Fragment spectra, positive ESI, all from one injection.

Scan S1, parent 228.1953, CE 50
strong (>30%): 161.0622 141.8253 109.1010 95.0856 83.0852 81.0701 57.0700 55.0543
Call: Composition C13H26NO2+; not identified further. RT 0.8 min.
Annotated peaks: 55.0543 = C4H7+; 57.0700 = C4H9+; 81.0701 = C6H9+; 83.0852 = C6H11+; 95.0856 = C7H11+; 109.1010 = C8H13+

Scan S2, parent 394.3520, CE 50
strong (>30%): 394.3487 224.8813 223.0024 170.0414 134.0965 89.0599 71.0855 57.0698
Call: Composition C21H48NO5+; not identified further. This ion alone may not settle the call. RT 0.8 min.
Annotated peaks: 57.0698 = C4H9+; 71.0855 = C5H11+; 394.3487 = precursor

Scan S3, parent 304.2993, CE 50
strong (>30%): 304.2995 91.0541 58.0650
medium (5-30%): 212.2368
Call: Composition C21H38N+; not identified further. Class: Benzene and substituted derivatives. RT 0.8 min.
Annotated peaks: 58.0650 = C3H8N+; 91.0541 = C7H7+; 212.2368 = C14H30N+; 304.2995 = precursor

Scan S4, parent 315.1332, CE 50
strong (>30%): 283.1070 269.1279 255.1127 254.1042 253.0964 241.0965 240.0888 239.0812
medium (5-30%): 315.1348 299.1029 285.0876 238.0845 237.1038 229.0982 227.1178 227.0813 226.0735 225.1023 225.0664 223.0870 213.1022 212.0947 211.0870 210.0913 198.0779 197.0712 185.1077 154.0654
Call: Composition C17H19N2O4+; not identified further. RT 0.8 min.
Annotated peaks: 154.0654 = C11H8N+; 185.1077 = C12H13N2+; 197.0712 = C12H9N2O+; 198.0779 = C12H10N2O+•; 210.0913 = C14H12NO+; 211.0870 = C13H11N2O+; 212.0947 = C13H12N2O+•; 213.1022 = C13H13N2O+; 223.0870 = C14H11N2O+; 225.0664 = C13H9N2O2+; 225.1023 = C14H13N2O+; 226.0735 = C13H10N2O2+•; 227.0813 = C13H11N2O2+; 227.1178 = C14H15N2O+; 239.0812 = C14H11N2O2+; 240.0888 = C14H12N2O2+•; 241.0965 = C14H13N2O2+; 253.0964 = C15H13N2O2+; 254.1042 = C15H14N2O2+•; 255.1127 = C15H15N2O2+; 269.1279 = C16H17N2O2+; 283.1070 = C16H15N2O3+; 285.0876 = C15H13N2O4+; 299.1029 = C16H15N2O4+; 315.1348 = precursor

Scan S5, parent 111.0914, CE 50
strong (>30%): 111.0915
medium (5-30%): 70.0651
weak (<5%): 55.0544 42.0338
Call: Composition C6H11N2+; not identified further. RT 0.8 min.
Annotated peaks: 42.0338 = C2H4N+; 55.0544 = C4H7+; 70.0651 = C4H8N+; 111.0915 = precursor

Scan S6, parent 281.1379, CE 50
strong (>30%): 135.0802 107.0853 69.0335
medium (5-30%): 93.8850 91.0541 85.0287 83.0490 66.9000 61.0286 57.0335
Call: Composition C15H21O5+; not identified further. RT 0.8 min.
Annotated peaks: 57.0335 = C3H5O+; 61.0286 = C2H5O2+; 69.0335 = C4H5O+; 83.0490 = C5H7O+; 85.0287 = C4H5O2+; 91.0541 = C7H7+; 107.0853 = C8H11+; 135.0802 = C9H11O+
Chance of each structure for C15H22O6 [M+H-H2O]+: Cc1ccc(C2OC(CO)C(O)C(C(O)CO)O2)cc1C, p=0.27; Cc1ccc(C2OCC(O)C(C(O)C(O)CO)O2)cc1C, p=0.09; Cc1ccc(C2OCC(O)C(C(O)C(O)CO)O2)c(C)c1, p=0.07; other, p=0.57

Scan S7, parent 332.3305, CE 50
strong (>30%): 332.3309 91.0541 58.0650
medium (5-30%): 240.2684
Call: Composition C23H42N+; not identified further. Class: Benzene and substituted derivatives. RT 0.9 min.
Annotated peaks: 58.0650 = C3H8N+; 91.0541 = C7H7+; 240.2684 = C16H34N+; 332.3309 = precursor

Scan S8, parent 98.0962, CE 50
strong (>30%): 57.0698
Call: Composition C6H12N+; not identified further. RT 0.9 min.
Annotated peaks: 57.0698 = C4H9+

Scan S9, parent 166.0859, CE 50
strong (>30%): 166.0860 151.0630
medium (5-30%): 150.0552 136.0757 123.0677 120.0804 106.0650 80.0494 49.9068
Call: Composition C9H12NO2+; not identified further. RT 0.9 min.
Annotated peaks: 80.0494 = C5H6N+; 106.0650 = C7H8N+; 120.0804 = C8H10N+; 123.0677 = C7H9NO+•; 136.0757 = C8H10NO+; 150.0552 = C8H8NO2+; 151.0630 = C8H9NO2+•; 166.0860 = precursor

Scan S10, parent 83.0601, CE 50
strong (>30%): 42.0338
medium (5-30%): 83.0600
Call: Composition C4H7N2+; not identified further. RT 0.9 min.
Annotated peaks: 42.0338 = C2H4N+; 83.0600 = precursor

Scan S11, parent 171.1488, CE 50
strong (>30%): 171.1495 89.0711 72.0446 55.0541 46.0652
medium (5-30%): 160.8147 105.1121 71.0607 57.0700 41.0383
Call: C9H19N2O+; most likely C9H18N2O as [M+H]+. No structure assigned. Class: Organic carbonic acids and derivatives. RT 0.9 min.
Annotated peaks: 41.0383 = C3H5+; 46.0652 = C2H8N+; 55.0541 = C4H7+; 57.0700 = C4H9+; 71.0607 = C3H7N2+; 72.0446 = C3H6NO+; 89.0711 = C3H9N2O+; 171.1495 = precursor
Chance of each structure for C9H18N2O [M+H]+: 3-Cyclohexyl-1,1-dimethylurea, CN(C)C(=O)NC1CCCCC1, p=0.19; other, p=0.81

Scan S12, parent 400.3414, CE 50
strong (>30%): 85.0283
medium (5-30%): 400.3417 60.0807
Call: Composition C23H46NO4+; not identified further. Class: Fatty Acyls. RT 0.9 min.
Annotated peaks: 60.0807 = C3H10N+; 85.0283 = C4H5O2+; 400.3417 = precursor

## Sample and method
Organism or sample type: Homo sapiens (uninfected)
MS platform: Thermo Orbitrap Exploris 240
This injection: time: 8 h; health: uninfected; dose: 41 µM; material: red blood cells; chromatography: HILIC; Atlantis Premier BEH Z-HILIC (100 x 2.1mm, 1.7um)
Title: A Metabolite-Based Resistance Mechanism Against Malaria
